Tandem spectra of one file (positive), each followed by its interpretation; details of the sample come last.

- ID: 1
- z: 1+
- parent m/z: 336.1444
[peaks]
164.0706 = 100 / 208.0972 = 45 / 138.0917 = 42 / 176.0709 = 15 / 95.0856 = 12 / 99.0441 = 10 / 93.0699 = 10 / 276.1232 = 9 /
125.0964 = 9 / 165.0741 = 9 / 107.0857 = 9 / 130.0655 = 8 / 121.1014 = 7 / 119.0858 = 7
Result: Ion formula probably C17H22NO6+. Confidence 0.78. Elutes at 3.6 min.
Peaks: 276.1232: C15H18NO4+ (C2H4O2 lost); 208.0972: C11H14NO3+ (C6H8O3 lost); 176.0709: C10H10NO2+ (C7H12O4 lost); 164.0706: C9H10NO2+ (C8H12O4 lost); 138.0917: C8H12NO+ (C9H10O5 lost); 130.0655: C9H8N+; 125.0964: C8H13O+; 119.0858: C9H11+; 107.0857: C8H11+; 99.0441: C5H7O2+; 95.0856: C7H11+; 93.0699: C7H9+

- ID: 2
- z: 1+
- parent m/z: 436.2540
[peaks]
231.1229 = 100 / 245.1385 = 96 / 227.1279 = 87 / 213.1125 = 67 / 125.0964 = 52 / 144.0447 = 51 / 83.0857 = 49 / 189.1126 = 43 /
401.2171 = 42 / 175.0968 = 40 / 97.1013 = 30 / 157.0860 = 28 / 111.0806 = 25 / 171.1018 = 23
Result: The ion is C20H38NO9+. Class: Glycerolipids. Confidence 0.99. Elutes at 3.8 min.
Peaks: 401.2171: C20H33O8+ (H2O + NH3 lost); 245.1385: C12H21O5+ (C8H17NO4 lost); 231.1229: C11H19O5+; 227.1279: C12H19O4+; 213.1125: C11H17O4+; 189.1126: C9H17O4+; 175.0968: C8H15O4+; 171.1018: C9H15O3+; 157.0860: C8H13O3+; 125.0964: C8H13O+; 111.0806: C7H11O+; 97.1013: C7H13+; 83.0857: C6H11+

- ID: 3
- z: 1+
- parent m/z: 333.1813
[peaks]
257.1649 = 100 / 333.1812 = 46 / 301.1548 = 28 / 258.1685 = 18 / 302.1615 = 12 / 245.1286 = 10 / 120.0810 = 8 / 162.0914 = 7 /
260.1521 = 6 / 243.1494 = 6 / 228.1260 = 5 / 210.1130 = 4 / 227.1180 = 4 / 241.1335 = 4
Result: C18H25N2O4+; most likely C18H24N2O4 as [M+H]+. No structure assigned. Confidence 0.98. Elutes at 3.5 min.
Peaks: 333.1812: C18H25N2O4+ precursor; 301.1548: C17H21N2O3+ (CH4O lost); 257.1649: C16H21N2O+ (C2H4O3 lost); 245.1286: C14H17N2O2+ (C4H8O2 lost); 243.1494: C15H19N2O+ (C3H6O3 lost); 227.1180: C14H15N2O+ (C4H10O3 lost); 210.1130: C11H16NO3+ (C7H9NO lost); 162.0914: C10H12NO+ (C8H13NO3 lost); 120.0810: C8H10N+

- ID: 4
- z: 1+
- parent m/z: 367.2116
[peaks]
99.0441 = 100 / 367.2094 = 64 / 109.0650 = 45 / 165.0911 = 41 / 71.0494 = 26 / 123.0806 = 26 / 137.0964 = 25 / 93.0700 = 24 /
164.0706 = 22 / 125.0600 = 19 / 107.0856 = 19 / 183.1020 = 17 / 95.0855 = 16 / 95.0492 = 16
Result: Unassigned. Elutes at 3.5 min.

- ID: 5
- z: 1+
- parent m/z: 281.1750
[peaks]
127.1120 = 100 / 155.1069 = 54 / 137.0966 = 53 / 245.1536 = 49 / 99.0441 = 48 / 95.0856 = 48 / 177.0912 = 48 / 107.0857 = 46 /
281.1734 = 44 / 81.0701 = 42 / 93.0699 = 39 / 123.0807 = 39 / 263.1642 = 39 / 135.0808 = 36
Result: The ion is C16H25O4+. Confidence 1.00. Elutes at 3.6 min.
Peaks: 281.1734: C16H25O4+ precursor; 263.1642: C16H23O3+ (H2O lost); 245.1536: C16H21O2+ (2 H2O lost); 177.0912: C11H13O2+ (C5H12O2 lost); 155.1069: C9H15O2+ (C7H10O2 lost); 137.0966: C9H13O+ (C7H12O3 lost); 135.0808: C9H11O+ (C7H14O3 lost); 127.1120: C8H15O+ (C8H10O3 lost); 123.0807: C8H11O+ (C8H14O3 lost); 107.0857: C8H11+ (C8H14O4 lost); 99.0441: C5H7O2+ (C11H18O2 lost); 95.0856: C7H11+ (C9H14O4 lost); 93.0699: C7H9+ (C9H16O4 lost); 81.0701: C6H9+

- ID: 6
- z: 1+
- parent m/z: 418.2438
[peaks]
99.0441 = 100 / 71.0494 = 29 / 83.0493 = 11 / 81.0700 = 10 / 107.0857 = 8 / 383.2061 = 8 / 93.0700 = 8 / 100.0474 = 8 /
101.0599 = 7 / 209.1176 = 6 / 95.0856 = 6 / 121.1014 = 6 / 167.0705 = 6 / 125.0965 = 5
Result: C20H36NO8+; most likely C20H32O8 as [M+NH4]+. No structure assigned. Confidence 0.95. Elutes at 3.7 min.
Peaks: 383.2061: C20H31O7+ (H2O + NH3 lost); 209.1176: C12H17O3+; 167.0705: C9H11O3+; 125.0965: C8H13O+; 107.0857: C8H11+; 101.0599: C5H9O2+; 99.0441: C5H7O2+; 95.0856: C7H11+; 93.0700: C7H9+; 83.0493: C5H7O+; 81.0700: C6H9+; 71.0494: C4H7O+

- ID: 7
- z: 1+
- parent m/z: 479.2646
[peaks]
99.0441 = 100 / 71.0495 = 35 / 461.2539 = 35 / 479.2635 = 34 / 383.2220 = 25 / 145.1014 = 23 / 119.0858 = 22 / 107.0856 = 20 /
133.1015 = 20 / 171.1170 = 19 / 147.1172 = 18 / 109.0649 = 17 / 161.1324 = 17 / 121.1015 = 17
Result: The ion is C26H39O8+. Confidence 0.99. Elutes at 3.5 min.
Peaks: 479.2635: C26H39O8+ precursor; 461.2539: C26H37O7+ (H2O lost); 383.2220: C24H31O4+ (C2H8O4 lost); 171.1170: C13H15+; 161.1324: C12H17+; 147.1172: C11H15+; 145.1014: C11H13+; 133.1015: C10H13+; 119.0858: C9H11+; 109.0649: C7H9O+; 107.0856: C8H11+; 99.0441: C5H7O2+; 71.0495: C4H7O+

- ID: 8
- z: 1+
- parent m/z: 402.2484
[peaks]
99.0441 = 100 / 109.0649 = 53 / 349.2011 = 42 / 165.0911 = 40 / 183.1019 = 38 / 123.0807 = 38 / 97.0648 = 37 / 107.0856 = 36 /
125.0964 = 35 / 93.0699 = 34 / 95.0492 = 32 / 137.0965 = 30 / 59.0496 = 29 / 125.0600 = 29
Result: The ion is C20H36NO7+. Confidence 1.00. Elutes at 3.4 min.
Peaks: 349.2011: C20H29O5+ (2 H2O + NH3 lost); 183.1019: C10H15O3+; 165.0911: C10H13O2+; 137.0965: C9H13O+; 125.0964: C8H13O+; 125.0600: C7H9O2+; 123.0807: C8H11O+; 109.0649: C7H9O+; 107.0856: C8H11+; 99.0441: C5H7O2+; 97.0648: C6H9O+; 95.0492: C6H7O+; 93.0699: C7H9+; 59.0496: C3H7O+

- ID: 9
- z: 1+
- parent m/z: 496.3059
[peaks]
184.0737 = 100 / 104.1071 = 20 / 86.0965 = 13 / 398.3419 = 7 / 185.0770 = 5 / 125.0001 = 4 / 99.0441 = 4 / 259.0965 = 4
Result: The ion is C23H47NO8P+. Class: Glycerophospholipids. Confidence 0.99. Elutes at 3.4 min.
Peaks: 184.0737: C5H15NO4P+; 125.0001: C2H6O4P+; 104.1071: C5H14NO+; 86.0965: C5H12N+

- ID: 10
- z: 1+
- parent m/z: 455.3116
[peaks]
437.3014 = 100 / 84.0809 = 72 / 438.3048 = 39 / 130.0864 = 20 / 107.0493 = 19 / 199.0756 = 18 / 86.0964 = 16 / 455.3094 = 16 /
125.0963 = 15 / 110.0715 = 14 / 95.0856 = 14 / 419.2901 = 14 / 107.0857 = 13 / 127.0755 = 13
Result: The ion is C24H43N2O6+. Confidence 0.99. Elutes at 3.4 min.
Peaks: 455.3094: C24H43N2O6+ precursor; 437.3014: C24H41N2O5+ (H2O lost); 419.2901: C24H39N2O4+ (2 H2O lost); 199.0756: C13H11O2+; 130.0864: C6H12NO2+; 127.0755: C7H11O2+; 125.0963: C8H13O+; 107.0857: C8H11+; 107.0493: C7H7O+; 95.0856: C7H11+; 86.0964: C5H12N+; 84.0809: C5H10N+

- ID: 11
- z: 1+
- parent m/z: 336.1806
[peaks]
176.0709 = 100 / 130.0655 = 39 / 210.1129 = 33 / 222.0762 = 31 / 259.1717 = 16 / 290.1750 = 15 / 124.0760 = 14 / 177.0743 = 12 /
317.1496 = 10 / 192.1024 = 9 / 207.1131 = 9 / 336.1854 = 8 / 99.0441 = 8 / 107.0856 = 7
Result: The ion is C18H26NO5+. Confidence 0.97. Elutes at 3.5 min.
Peaks: 290.1750: C17H24NO3+ (CH2O2 lost); 222.0762: C11H12NO4+ (C7H14O lost); 210.1129: C11H16NO3+ (C7H10O2 lost); 192.1024: C11H14NO2+ (C7H12O3 lost); 176.0709: C10H10NO2+ (C8H16O3 lost); 130.0655: C9H8N+; 124.0760: C7H10NO+; 107.0856: C8H11+; 99.0441: C5H7O2+

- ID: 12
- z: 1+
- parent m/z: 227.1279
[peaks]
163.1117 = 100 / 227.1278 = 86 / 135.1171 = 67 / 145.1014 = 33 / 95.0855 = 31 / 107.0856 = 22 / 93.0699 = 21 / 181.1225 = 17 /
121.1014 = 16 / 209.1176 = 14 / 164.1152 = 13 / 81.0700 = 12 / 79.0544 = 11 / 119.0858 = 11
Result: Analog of Dihydroactinidiolide (CC1(C)CCCC2(C)OC(=O)C=C12); mass difference +46.0055, +CH2O2. That gives C12H18O4 ([M+H]+). The scaffold is a hypothesis. Elutes at 3.5 min.
Peaks: 227.1278: C12H19O4+ precursor; 209.1176: C12H17O3+ (H2O lost); 181.1225: C11H17O2+ (CH2O2 lost); 163.1117: C11H15O+ (CH2O2 + H2O lost); 145.1014: C11H13+ (CH6O4 lost); 135.1171: C10H15+ (C2H4O4 lost); 119.0858: C9H11+ (C3H8O4 lost); 107.0856: C8H11+ (C4H8O4 lost); 95.0855: C7H11+ (C5H8O4 lost); 93.0699: C7H9+ (C5H10O4 lost); 81.0700: C6H9+ (C6H10O4 lost); 79.0544: C6H7+ (C6H12O4 lost)

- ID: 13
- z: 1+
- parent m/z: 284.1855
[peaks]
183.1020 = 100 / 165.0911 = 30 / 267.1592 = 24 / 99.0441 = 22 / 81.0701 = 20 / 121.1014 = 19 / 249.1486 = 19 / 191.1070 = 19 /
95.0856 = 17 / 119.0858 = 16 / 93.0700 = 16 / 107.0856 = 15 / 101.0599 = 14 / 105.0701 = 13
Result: The ion is C15H26NO4+. Confidence 0.93. Elutes at 3.6 min.
Peaks: 267.1592: C15H23O4+ (NH3 lost); 249.1486: C15H21O3+ (H2O + NH3 lost); 191.1070: C12H15O2+ (C3H11NO2 lost); 183.1020: C10H15O3+ (C5H11NO lost); 165.0911: C10H13O2+ (C5H13NO2 lost); 119.0858: C9H11+ (C6H15NO4 lost); 107.0856: C8H11+ (C7H15NO4 lost); 105.0701: C8H9+ (C7H17NO4 lost); 101.0599: C5H9O2+ (C10H17NO2 lost); 99.0441: C5H7O2+ (C10H19NO2 lost); 95.0856: C7H11+ (C8H15NO4 lost); 93.0700: C7H9+ (C8H17NO4 lost); 81.0701: C6H9+

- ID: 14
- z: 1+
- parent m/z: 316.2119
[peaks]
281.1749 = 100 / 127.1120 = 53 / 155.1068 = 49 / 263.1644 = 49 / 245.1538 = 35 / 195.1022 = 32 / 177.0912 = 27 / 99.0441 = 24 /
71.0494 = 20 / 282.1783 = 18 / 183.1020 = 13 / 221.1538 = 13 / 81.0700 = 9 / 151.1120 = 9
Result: C16H30NO5+; most likely C16H26O5 as [M+NH4]+. No structure assigned. Confidence 0.98. Elutes at 3.6 min.
Peaks: 281.1749: C16H25O4+ (H2O + NH3 lost); 263.1644: C16H23O3+ (2 H2O + NH3 lost); 245.1538: C16H21O2+ (H9NO3 lost); 221.1538: C14H21O2+ (C2H9NO3 lost); 183.1020: C10H15O3+ (C6H15NO2 lost); 155.1068: C9H15O2+ (C7H15NO3 lost); 151.1120: C10H15O+ (C6H15NO4 lost); 127.1120: C8H15O+ (C8H15NO4 lost); 99.0441: C5H7O2+; 81.0700: C6H9+; 71.0494: C4H7O+

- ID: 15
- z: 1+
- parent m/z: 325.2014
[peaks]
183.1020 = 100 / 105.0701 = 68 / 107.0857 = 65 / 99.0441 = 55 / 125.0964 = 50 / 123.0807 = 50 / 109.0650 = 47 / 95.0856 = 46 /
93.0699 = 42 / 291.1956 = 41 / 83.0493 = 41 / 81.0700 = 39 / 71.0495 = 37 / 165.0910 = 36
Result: The ion is C18H29O5+. Confidence 0.93. Elutes at 3.4 min.
Peaks: 183.1020: C10H15O3+ (C8H14O2 lost); 165.0910: C10H13O2+ (C8H16O3 lost); 125.0964: C8H13O+; 123.0807: C8H11O+; 109.0650: C7H9O+; 107.0857: C8H11+; 105.0701: C8H9+; 99.0441: C5H7O2+; 95.0856: C7H11+; 93.0699: C7H9+; 83.0493: C5H7O+; 81.0700: C6H9+; 71.0495: C4H7O+

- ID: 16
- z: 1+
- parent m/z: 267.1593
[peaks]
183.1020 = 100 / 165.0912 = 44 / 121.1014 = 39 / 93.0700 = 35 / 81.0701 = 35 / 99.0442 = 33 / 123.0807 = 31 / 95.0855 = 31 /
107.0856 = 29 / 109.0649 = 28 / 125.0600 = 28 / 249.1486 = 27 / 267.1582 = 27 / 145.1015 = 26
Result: The ion is C15H23O4+. Confidence 1.00. Elutes at 3.5 min.
Peaks: 267.1582: C15H23O4+ precursor; 249.1486: C15H21O3+ (H2O lost); 183.1020: C10H15O3+ (C5H8O lost); 165.0912: C10H13O2+ (C5H10O2 lost); 145.1015: C11H13+ (C4H10O4 lost); 125.0600: C7H9O2+ (C8H14O2 lost); 123.0807: C8H11O+ (C7H12O3 lost); 109.0649: C7H9O+ (C8H14O3 lost); 107.0856: C8H11+ (C7H12O4 lost); 99.0442: C5H7O2+ (C10H16O2 lost); 95.0855: C7H11+ (C8H12O4 lost); 93.0700: C7H9+ (C8H14O4 lost); 81.0701: C6H9+ (C9H14O4 lost)

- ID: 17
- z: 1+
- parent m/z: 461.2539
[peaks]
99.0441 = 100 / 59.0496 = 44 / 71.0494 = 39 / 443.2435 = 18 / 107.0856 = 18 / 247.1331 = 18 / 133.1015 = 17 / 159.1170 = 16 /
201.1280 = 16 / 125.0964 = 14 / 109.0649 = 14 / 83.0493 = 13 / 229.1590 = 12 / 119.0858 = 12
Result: Precursor ion composition C26H37O7+; no structure assigned. Elutes at 3.8 min.
Peaks: 443.2435: C26H35O6+ (H2O lost); 247.1331: C15H19O3+; 229.1590: C16H21O+; 201.1280: C14H17O+; 159.1170: C12H15+; 133.1015: C10H13+; 125.0964: C8H13O+; 119.0858: C9H11+; 109.0649: C7H9O+; 107.0856: C8H11+; 99.0441: C5H7O2+; 83.0493: C5H7O+; 71.0494: C4H7O+; 59.0496: C3H7O+

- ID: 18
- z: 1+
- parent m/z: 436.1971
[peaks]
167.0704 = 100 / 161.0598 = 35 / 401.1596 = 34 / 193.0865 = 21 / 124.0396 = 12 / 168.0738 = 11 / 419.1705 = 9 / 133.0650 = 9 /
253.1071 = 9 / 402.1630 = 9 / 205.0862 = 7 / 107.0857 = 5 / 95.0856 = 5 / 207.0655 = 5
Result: C22H30NO8+; most likely C22H26O8 as [M+NH4]+. No structure assigned. Confidence 0.98. Elutes at 3.6 min.
Peaks: 419.1705: C22H27O8+ (NH3 lost); 401.1596: C22H25O7+ (H2O + NH3 lost); 253.1071: C13H17O5+ (C9H13NO3 lost); 207.0655: C11H11O4+; 205.0862: C12H13O3+; 193.0865: C11H13O3+; 167.0704: C9H11O3+; 161.0598: C10H9O2+; 133.0650: C9H9O+; 107.0857: C8H11+; 95.0856: C7H11+
Possible structures for C22H26O8 [M+NH4]+ (probability): 0.15 3,4-bis[(4-hydroxy-3,5-dimethoxyphenyl)methyl]oxolan-2-one, COc1cc(CC2COC(=O)C2Cc2cc(OC)c(O)c(OC)c2)cc(OC)c1O (in silico); 0.85 something else

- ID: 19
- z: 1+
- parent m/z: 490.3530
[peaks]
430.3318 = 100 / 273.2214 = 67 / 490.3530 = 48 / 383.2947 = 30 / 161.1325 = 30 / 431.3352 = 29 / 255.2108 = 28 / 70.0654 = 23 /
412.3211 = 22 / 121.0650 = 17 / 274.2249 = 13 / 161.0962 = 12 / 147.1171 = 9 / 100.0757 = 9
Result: The ion is C29H48NO5+. Class: Steroids and steroid derivatives. Confidence 1.00. Elutes at 3.8 min.
Peaks: 490.3530: C29H48NO5+ precursor; 430.3318: C27H44NO3+ (C2H4O2 lost); 412.3211: C27H42NO2+ (C2H6O3 lost); 383.2947: C26H39O2+ (C3H9NO3 lost); 273.2214: C19H29O+; 255.2108: C19H27+; 161.1325: C12H17+; 161.0962: C11H13O+; 147.1171: C11H15+; 121.0650: C8H9O+; 100.0757: C5H10NO+; 70.0654: C4H8N+

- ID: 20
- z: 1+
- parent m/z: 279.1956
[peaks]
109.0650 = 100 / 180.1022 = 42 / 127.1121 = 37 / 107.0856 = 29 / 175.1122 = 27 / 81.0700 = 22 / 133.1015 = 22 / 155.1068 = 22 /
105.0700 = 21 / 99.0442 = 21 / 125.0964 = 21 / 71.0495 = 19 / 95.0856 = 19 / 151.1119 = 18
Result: The ion is C17H27O3+. Confidence 0.99. Elutes at 3.4 min.
Peaks: 175.1122: C12H15O+ (C5H12O2 lost); 155.1068: C9H15O2+ (C8H12O lost); 151.1119: C10H15O+ (C7H12O2 lost); 133.1015: C10H13+ (C7H14O3 lost); 127.1121: C8H15O+ (C9H12O2 lost); 125.0964: C8H13O+ (C9H14O2 lost); 109.0650: C7H9O+ (C10H18O2 lost); 107.0856: C8H11+ (C9H16O3 lost); 105.0700: C8H9+ (C9H18O3 lost); 99.0442: C5H7O2+ (C12H20O lost); 95.0856: C7H11+ (C10H16O3 lost); 81.0700: C6H9+ (C11H18O3 lost); 71.0495: C4H7O+

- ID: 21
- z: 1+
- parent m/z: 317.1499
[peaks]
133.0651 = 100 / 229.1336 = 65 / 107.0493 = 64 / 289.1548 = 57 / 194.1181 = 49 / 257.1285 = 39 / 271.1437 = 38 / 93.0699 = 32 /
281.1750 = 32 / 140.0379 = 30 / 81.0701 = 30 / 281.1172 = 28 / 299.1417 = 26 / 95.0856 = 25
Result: C17H21N2O4+; most likely C17H20N2O4 as [M+H]+. No structure assigned. Confidence 0.82. Elutes at 3.8 min.
Peaks: 289.1548: C16H21N2O3+ (CO lost); 271.1437: C16H19N2O2+ (CH2O2 lost); 257.1285: C15H17N2O2+ (C2H4O2 lost); 229.1336: C14H17N2O+ (C3H4O3 lost); 194.1181: C11H16NO2+ (C6H5NO2 lost); 133.0651: C9H9O+ (C8H12N2O3 lost); 107.0493: C7H7O+; 95.0856: C7H11+; 93.0699: C7H9+; 81.0701: C6H9+

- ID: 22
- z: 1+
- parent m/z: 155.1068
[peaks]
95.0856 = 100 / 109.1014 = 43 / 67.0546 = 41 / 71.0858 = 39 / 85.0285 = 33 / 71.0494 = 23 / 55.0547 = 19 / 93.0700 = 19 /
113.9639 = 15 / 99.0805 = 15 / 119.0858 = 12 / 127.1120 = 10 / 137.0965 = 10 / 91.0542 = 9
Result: The ion is C9H15O2+. Confidence 1.00. Elutes at 3.6 min.
Peaks: 137.0965: C9H13O+ (H2O lost); 127.1120: C8H15O+ (CO lost); 119.0858: C9H11+ (2 H2O lost); 109.1014: C8H13+ (CH2O2 lost); 99.0805: C6H11O+ (C3H4O lost); 95.0856: C7H11+ (C2H4O2 lost); 93.0700: C7H9+ (C2H6O2 lost); 91.0542: C7H7+ (C2H8O2 lost); 85.0285: C4H5O2+ (C5H10 lost); 71.0858: C5H11+ (C4H4O2 lost); 71.0494: C4H7O+ (C5H8O lost); 67.0546: C5H7+ (C4H8O2 lost); 55.0547: C4H7+ (C5H8O2 lost)

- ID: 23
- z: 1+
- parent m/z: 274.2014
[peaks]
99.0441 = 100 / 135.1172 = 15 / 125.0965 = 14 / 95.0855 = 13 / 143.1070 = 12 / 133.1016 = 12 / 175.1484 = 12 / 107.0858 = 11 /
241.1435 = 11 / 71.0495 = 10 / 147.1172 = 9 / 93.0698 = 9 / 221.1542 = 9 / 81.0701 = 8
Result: C14H28NO4+; most likely C14H24O4 as [M+NH4]+. No structure assigned. Confidence 0.96. Elutes at 3.7 min.
Peaks: 221.1542: C14H21O2+ (2 H2O + NH3 lost); 175.1484: C13H19+ (CH9NO4 lost); 147.1172: C11H15+ (C3H13NO4 lost); 143.1070: C8H15O2+ (C6H13NO2 lost); 135.1172: C10H15+ (C4H13NO4 lost); 133.1016: C10H13+ (C4H15NO4 lost); 125.0965: C8H13O+ (C6H15NO3 lost); 107.0858: C8H11+ (C6H17NO4 lost); 99.0441: C5H7O2+ (C9H21NO2 lost); 95.0855: C7H11+ (C7H17NO4 lost); 93.0698: C7H9+ (C7H19NO4 lost); 81.0701: C6H9+ (C8H19NO4 lost); 71.0495: C4H7O+

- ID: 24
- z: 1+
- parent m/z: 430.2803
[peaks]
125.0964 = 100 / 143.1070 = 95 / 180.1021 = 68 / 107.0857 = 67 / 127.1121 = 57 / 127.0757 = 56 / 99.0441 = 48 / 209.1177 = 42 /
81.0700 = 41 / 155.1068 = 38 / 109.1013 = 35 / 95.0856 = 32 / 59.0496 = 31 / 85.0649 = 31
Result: The ion is C22H40NO7+. Confidence 0.99. Elutes at 3.8 min.
Peaks: 209.1177: C12H17O3+; 180.1021: C10H14NO2+; 155.1068: C9H15O2+; 143.1070: C8H15O2+; 127.1121: C8H15O+; 127.0757: C7H11O2+; 125.0964: C8H13O+; 109.1013: C8H13+; 107.0857: C8H11+; 99.0441: C5H7O2+; 95.0856: C7H11+; 85.0649: C5H9O+; 81.0700: C6H9+; 59.0496: C3H7O+

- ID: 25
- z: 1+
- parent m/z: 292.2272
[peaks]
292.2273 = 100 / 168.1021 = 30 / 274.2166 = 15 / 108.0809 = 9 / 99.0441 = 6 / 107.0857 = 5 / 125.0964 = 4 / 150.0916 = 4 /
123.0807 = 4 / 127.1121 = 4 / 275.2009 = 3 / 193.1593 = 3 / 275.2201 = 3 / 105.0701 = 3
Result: The ion is C18H30NO2+. Confidence 0.98. Elutes at 3.5 min.
Peaks: 292.2273: C18H30NO2+ precursor; 275.2009: C18H27O2+ (NH3 lost); 274.2166: C18H28NO+ (H2O lost); 193.1593: C13H21O+ (C5H9NO lost); 168.1021: C9H14NO2+ (C9H16 lost); 150.0916: C9H12NO+ (C9H18O lost); 127.1121: C8H15O+ (C10H15NO lost); 125.0964: C8H13O+ (C10H17NO lost); 123.0807: C8H11O+ (C10H19NO lost); 108.0809: C7H10N+ (C11H20O2 lost); 107.0857: C8H11+ (C10H19NO2 lost); 105.0701: C8H9+ (C10H21NO2 lost); 99.0441: C5H7O2+ (C13H23N lost)

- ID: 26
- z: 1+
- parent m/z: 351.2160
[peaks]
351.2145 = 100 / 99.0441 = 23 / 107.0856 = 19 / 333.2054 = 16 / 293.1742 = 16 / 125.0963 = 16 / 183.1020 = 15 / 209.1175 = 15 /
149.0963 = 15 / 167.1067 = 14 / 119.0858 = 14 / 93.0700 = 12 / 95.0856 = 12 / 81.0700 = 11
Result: Not annotated. Elutes at 3.8 min.

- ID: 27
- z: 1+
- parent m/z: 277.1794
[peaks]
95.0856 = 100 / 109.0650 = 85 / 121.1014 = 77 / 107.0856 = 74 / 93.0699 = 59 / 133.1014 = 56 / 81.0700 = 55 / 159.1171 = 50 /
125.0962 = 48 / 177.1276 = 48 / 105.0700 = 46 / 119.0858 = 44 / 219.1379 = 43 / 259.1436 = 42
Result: The ion is C17H25O3+. Confidence 0.99. Elutes at 3.5 min.
Peaks: 219.1379: C14H19O2+ (C3H6O lost); 177.1276: C12H17O+ (C5H8O2 lost); 159.1171: C12H15+ (C5H10O3 lost); 133.1014: C10H13+ (C7H12O3 lost); 125.0962: C8H13O+ (C9H12O2 lost); 119.0858: C9H11+ (C8H14O3 lost); 109.0650: C7H9O+ (C10H16O2 lost); 107.0856: C8H11+ (C9H14O3 lost); 105.0700: C8H9+ (C9H16O3 lost); 95.0856: C7H11+ (C10H14O3 lost); 93.0699: C7H9+ (C10H16O3 lost); 81.0700: C6H9+ (C11H16O3 lost)

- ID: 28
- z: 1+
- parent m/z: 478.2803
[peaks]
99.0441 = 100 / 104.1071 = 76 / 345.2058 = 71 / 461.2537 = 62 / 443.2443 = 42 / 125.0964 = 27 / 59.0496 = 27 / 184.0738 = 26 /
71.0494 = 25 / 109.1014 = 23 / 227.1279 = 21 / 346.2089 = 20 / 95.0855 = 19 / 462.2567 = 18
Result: The ion is C26H40NO7+. Confidence 0.95. Elutes at 3.8 min.
Peaks: 461.2537: C26H37O7+ (NH3 lost); 443.2443: C26H35O6+ (H2O + NH3 lost); 345.2058: C21H29O4+ (C5H11NO3 lost); 227.1279: C12H19O4+; 184.0738: C9H12O4+•; 125.0964: C8H13O+; 109.1014: C8H13+; 99.0441: C5H7O2+; 95.0855: C7H11+; 71.0494: C4H7O+; 59.0496: C3H7O+

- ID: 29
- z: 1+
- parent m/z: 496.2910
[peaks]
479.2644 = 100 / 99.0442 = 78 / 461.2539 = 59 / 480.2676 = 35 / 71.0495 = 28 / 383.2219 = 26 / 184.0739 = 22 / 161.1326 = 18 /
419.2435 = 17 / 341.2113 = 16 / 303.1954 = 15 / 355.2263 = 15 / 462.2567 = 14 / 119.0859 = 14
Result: C26H42NO8+; most likely C26H38O8 as [M+NH4]+. No structure assigned. Confidence 0.99. Elutes at 3.5 min.
Peaks: 479.2644: C26H39O8+ (NH3 lost); 461.2539: C26H37O7+ (H2O + NH3 lost); 419.2435: C24H35O6+ (C2H7NO2 lost); 383.2219: C24H31O4+ (C2H11NO4 lost); 355.2263: C23H31O3+ (C3H11NO5 lost); 303.1954: C19H27O3+ (C7H15NO5 lost); 184.0739: C9H12O4+•; 161.1326: C12H17+; 119.0859: C9H11+; 99.0442: C5H7O2+; 71.0495: C4H7O+

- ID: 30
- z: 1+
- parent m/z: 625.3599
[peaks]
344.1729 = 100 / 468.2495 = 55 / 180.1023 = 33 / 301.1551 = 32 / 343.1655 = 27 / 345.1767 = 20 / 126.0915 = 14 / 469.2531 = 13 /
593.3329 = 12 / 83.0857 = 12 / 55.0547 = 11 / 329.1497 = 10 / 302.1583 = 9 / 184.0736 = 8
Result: C34H49N4O7+; most likely C34H48N4O7 as [M+H]+. No structure assigned. Class: Tetrapyrroles and derivatives. Confidence 0.93. Elutes at 3.4 min.
Peaks: 593.3329: C33H45N4O6+ (CH4O lost); 468.2495: C26H34N3O5+ (C8H15NO2 lost); 344.1729: C19H24N2O4+•; 343.1655: C19H23N2O4+; 329.1497: C18H21N2O4+; 301.1551: C17H21N2O3+; 180.1023: C10H14NO2+; 126.0915: C7H12NO+; 83.0857: C6H11+; 55.0547: C4H7+

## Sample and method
Species: Homo sapiens
Acquired on: Q Exactive
Study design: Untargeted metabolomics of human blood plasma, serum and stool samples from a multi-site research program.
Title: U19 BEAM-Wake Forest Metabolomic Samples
Keywords: Serum, Plasma, Fecal
